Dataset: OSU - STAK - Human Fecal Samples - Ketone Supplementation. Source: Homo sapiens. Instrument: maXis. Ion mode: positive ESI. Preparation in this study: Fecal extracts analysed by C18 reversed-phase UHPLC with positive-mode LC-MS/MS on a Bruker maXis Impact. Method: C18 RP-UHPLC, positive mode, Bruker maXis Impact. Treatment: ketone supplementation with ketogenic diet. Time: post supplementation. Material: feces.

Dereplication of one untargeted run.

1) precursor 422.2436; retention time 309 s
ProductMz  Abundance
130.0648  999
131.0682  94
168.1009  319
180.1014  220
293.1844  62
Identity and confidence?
C25H32N3O3+; most likely C25H31N3O3 as [M+H]+. No structure assigned.
Peak formulas, by exact mass: 130.0648 C9H8N+; 168.1009 C9H14NO2+; 180.1014 C10H14NO2+; 293.1844 C16H25N2O3+

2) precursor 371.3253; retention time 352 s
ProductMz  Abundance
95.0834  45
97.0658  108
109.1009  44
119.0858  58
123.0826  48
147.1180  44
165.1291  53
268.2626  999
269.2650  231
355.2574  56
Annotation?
Ion formula C21H43N2O3+; adduct and structure open.
Peak formulas, by exact mass: 109.1009 C8H13+; 119.0858 C9H11+; 268.2626 C17H34NO+

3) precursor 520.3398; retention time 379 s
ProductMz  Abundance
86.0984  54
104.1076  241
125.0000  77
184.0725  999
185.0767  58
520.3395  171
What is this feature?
[M+H]+ of LPC 18:2, C26H50NO7P (rule-based lipid annotation). The chain is known only by its carbons and double bonds.
Peak formulas, by exact mass: 104.1076 C5H14NO+; 125.0000 C2H6O4P+; 184.0725 C5H15NO4P+; 520.3395 C26H51NO7P+ (precursor)

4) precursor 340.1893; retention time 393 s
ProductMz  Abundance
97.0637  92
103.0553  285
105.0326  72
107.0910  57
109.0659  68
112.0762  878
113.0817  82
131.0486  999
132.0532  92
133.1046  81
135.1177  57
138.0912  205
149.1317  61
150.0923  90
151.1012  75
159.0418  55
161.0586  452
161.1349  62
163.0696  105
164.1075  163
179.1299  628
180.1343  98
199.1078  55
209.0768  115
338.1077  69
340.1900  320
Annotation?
Ion formula C21H26NO3+; adduct and structure open.
Peak formulas, by exact mass: 97.0637 C6H9O+; 105.0326 C7H5O+; 112.0762 C6H10NO+; 131.0486 C9H7O+; 138.0912 C8H12NO+; 149.1317 C11H17+; 161.0586 C10H9O2+; 164.1075 C10H14NO+; 179.1299 C11H17NO+•; 340.1900 C21H26NO3+ (precursor)

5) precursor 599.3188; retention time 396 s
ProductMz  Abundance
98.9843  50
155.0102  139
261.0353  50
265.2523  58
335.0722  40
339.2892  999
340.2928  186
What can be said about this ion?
C27H52O12P+; most likely C27H51O12P as [M+H]+. No structure assigned.
Peak formulas, by exact mass: 98.9843 H4O4P+; 155.0102 C3H8O5P+; 261.0353 C6H14O9P+; 265.2523 C18H33O+; 335.0722 C9H20O11P+; 339.2892 C21H39O3+

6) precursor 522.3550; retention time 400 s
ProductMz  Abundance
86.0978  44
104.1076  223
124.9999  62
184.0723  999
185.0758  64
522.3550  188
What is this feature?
[M+H]+ of LPC 18:1, C26H52NO7P (rule-based lipid annotation). Double-bond position and branching are not determined.
Peak formulas, by exact mass: 104.1076 C5H14NO+; 124.9999 C2H6O4P+; 184.0723 C5H15NO4P+; 522.3550 C26H53NO7P+ (precursor)

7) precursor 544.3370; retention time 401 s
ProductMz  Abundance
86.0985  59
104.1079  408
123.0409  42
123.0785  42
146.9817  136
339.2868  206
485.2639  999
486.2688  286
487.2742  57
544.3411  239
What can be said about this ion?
C26H52NNaO7P+; most likely C26H52NO7P as [M+Na]+. No structure assigned.
Peak formulas, by exact mass: 123.0409 C5H8NaO2+; 123.0785 C6H12NaO+; 146.9817 C2H5NaO4P+; 339.2868 C19H40NaO3+; 485.2639 C23H43NaO7P+; 544.3411 C26H52NNaO7P+ (precursor)

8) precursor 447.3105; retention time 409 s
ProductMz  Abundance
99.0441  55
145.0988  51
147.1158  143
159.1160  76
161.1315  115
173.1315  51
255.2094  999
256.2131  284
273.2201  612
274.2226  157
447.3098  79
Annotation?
C27H43O5+; most likely C27H42O5 as [M+H]+. No structure assigned.
Possible structures for C27H42O5 [M+H]+ (probability): CC1COC2(OC3CC4C5CCC6CC(O)CCC6(C)C5CCC4(C)C3C2C)C(O)C1=O, p=0.30; CC1C2C(CC3C4CCC5CC(O)CCC5(C)C4CCC32C)OC12CCC(C(=O)O)CO2 (in silico), p=0.04; none of these, p=0.66
Peak formulas, by exact mass: 99.0441 C5H7O2+; 147.1158 C11H15+; 159.1160 C12H15+; 161.1315 C12H17+; 173.1315 C13H17+; 255.2094 C19H27+; 273.2201 C19H29O+; 447.3098 C27H43O5+ (precursor)

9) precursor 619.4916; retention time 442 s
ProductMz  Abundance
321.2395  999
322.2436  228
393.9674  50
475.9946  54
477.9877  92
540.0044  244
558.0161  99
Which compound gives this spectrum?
Ion formula C36H68NaO6+; adduct and structure open.
Peak formulas, by exact mass: 321.2395 C18H34NaO3+
